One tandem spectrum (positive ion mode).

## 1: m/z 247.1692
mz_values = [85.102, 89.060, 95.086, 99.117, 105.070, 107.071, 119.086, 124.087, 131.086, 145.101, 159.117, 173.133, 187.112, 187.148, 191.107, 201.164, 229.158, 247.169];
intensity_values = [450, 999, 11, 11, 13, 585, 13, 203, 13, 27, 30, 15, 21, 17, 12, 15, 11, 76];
label = ["C6H13+ (loss of C10H10O2)", "", "", "", "", "", "", "", "", "", "", "", "", "", "", "", "", "C16H23O2+ (precursor)"]
Interpretation: Composition C16H23O2+; not identified further. Possibly formed in the source. Elutes at 10.3 min.

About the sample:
Source given for the study: environmental samples
Instrument: Q Exactive
Preparation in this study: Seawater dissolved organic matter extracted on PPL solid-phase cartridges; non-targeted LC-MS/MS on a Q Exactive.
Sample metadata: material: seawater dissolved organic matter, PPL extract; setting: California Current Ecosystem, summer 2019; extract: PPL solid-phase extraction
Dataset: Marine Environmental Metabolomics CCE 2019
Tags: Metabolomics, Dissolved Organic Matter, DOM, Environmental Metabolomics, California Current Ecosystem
